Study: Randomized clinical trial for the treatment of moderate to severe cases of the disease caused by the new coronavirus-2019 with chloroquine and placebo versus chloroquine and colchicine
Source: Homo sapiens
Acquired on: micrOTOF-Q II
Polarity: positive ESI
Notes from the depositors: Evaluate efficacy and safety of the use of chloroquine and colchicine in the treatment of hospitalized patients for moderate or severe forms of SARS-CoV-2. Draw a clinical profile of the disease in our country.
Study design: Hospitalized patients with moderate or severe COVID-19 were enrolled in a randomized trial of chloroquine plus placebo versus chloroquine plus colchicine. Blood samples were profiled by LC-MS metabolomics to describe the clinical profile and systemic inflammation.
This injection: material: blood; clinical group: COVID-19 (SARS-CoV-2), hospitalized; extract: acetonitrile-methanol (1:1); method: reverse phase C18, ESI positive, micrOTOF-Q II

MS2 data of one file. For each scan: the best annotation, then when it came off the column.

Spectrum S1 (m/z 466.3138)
strong (>30%): 337.2488 [C24H33O+] 412.2794
medium (5-30%): 319.2368 413.2882 [C23H41O6+ loss of C3H3N] 414.2905 430.2887 431.2963
weak (<5%): 91.0471 112.0819 213.0947 255.1060 271.1842 338.2914 354.1470 355.2494 369.8530 392.8767 440.9309
Spectrum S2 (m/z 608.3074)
strong (>30%): 415.2499 [C18H39O10+]
medium (5-30%): 416.2502 [C17H38NO10+] 608.3103 [C24H50NO16+ (precursor)]
weak (<5%): 133.0791 309.1833 327.1957 371.2268 414.9956 417.2480 432.2727
Spectrum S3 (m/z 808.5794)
strong (>30%): 808.5726 [C44H84NNaO8P+ (precursor)]
medium (5-30%): 104.1062 [C5H14NO+] 125.0018 184.0758 [C12H10NO+] 751.5095
weak (<5%): 95.0835 98.9796 109.0947 185.0696 410.0887 432.7780 466.2615 503.5604 604.5369 625.4657 626.5322 741.0006 790.5933
Spectrum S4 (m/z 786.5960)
strong (>30%): 786.5937 [C44H85NO8P+ (precursor)]
medium (5-30%): 184.0717 [C5H15NO4P+]
weak (<5%): 86.0935 98.9803 104.1036 121.0944 124.9974 274.9204 308.1627 325.9837 437.2823 535.2747 578.3149 650.2823 664.9349 699.6278 722.9647 784.0194
Spectrum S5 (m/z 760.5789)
strong (>30%): 760.5786 [C42H83NO8P+ (precursor)]
medium (5-30%): 124.9921 184.0716 [C5H15NO4P+] 758.5519
weak (<5%): 104.0999 282.2630 314.2903 343.1520 374.9916 376.2737 395.1958 422.0875 671.1304 698.4911 699.4780 740.7549 745.9958 757.5745
Spectrum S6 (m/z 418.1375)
strong (>30%): 103.0374 288.1429 299.1387 [C17H19N2O3+] 331.1075 [C18H14F3N2O+ loss of C3H5NO2] 340.1463 [C19H19FN3O2+ loss of C2F2O] 374.1479 [C20H19F3N3O+ loss of CO2] 376.1169 [C20H17F3NO3+ loss of CH2N2] 401.1237
medium (5-30%): 125.9609 128.0874 [C7H11FN+] 253.0472 267.0373 272.0755 279.1166 287.1270 288.0035 326.1805 373.0828
Spectrum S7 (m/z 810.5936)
strong (>30%): 124.9956 184.0747 [C12H10NO+] 810.5848
medium (5-30%): 93.0690 [C7H9+] 98.9855 104.1062 [C5H14NO+] 126.9985 127.0367 502.2938 [C25H45NO7P+] 786.5733 794.6034 795.6805 808.5558
weak (<5%): 126.0122 180.1275 262.2350 [C14H32NO3+] 784.5631 807.2744
Spectrum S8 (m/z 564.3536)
strong (>30%): 547.3284 [C24H51O13+ loss of NH3]
medium (5-30%): 133.0806 309.1879 [C14H29O7+] 459.2715 503.3007 [C22H47O12+ loss of C2H7NO] 548.3281 [C23H50NO13+ loss of CH4] 549.3317 564.3498
weak (<5%): 283.1835 327.1979 353.2130 371.2240 397.2408 415.2564 441.2484 442.2601 529.3024 562.3413
Spectrum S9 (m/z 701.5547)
strong (>30%): 701.5545 [C39H78N2O6P+ (precursor)]
medium (5-30%): 98.9833 [H4O4P+] 124.9967 [C4HN2O3+] 184.0720 [C5H15NO4P+] 683.5452 [C39H76N2O5P+ loss of H2O]
weak (<5%): 104.1093 284.1924 301.9951 330.8727 362.2688 [C22H36NO3+] 385.7793 395.0094 461.1094 494.7392 551.8730 595.2233 607.9249 684.5270 [C39H75NO6P+ loss of NH3]
Spectrum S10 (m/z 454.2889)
strong (>30%): 313.2715 [C19H37O3+]
medium (5-30%): 103.0883 282.2834 314.2769 315.2694 393.2473
weak (<5%): 104.0651 105.0682 148.9770 208.0738 267.1569 277.8999 281.1702 303.9200 328.3069 391.9450 435.2887 436.2741

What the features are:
S1 (466.3138): Composition C26H44NO6+; not identified further. RT = 10.0 min
S2 (608.3074): Composition C24H50NO16+; not identified further. RT = 4.2 min
S3 (808.5794): Composition C44H84NNaO8P+; not identified further. This ion alone may not settle the call. RT = 18.4 min
S4 (786.5960): [M+H]+ of PC 36:2, C44H84NO8P (rule-based lipid annotation). RT = 14.9 min
S5 (760.5789): [M+H]+ of PC 34:1, C42H82NO8P (rule-based lipid annotation). RT = 19.7 min
S6 (418.1375): C21H18F3N3O3, seen as [M+H]+; assigned to Temafloxacin, CC1CN(c2cc3c(cc2F)c(=O)c(C(=O)O)cn3-c2ccc(F)cc2F)CCN1. RT = 7.5 min.
Candidates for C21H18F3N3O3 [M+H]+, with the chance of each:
Temafloxacin, CC1CN(c2cc3c(cc2F)c(=O)c(C(=O)O)cn3-c2ccc(F)cc2F)CCN1, p=100%
other, p=0%
S7 (810.5936): Level 3: PC 38:4 | C46H84NO8P | [M+H]+. Sum composition; the individual chains are not resolved. RT = 20.1 min
S8 (564.3536): Composition C24H54NO13+; not identified further. RT = 5.4 min
S9 (701.5547): [M+H]+ of SM 34:2;O2, C39H77N2O6P (rule-based lipid annotation). Sum composition; the individual chains are not resolved. RT = 14.5 min
S10 (454.2889): Lipid: LPE 16:0 (C21H44NO7P, [M+H]+). The spectrum gives chain length, not branching or attachment site. RT = 15.0 min
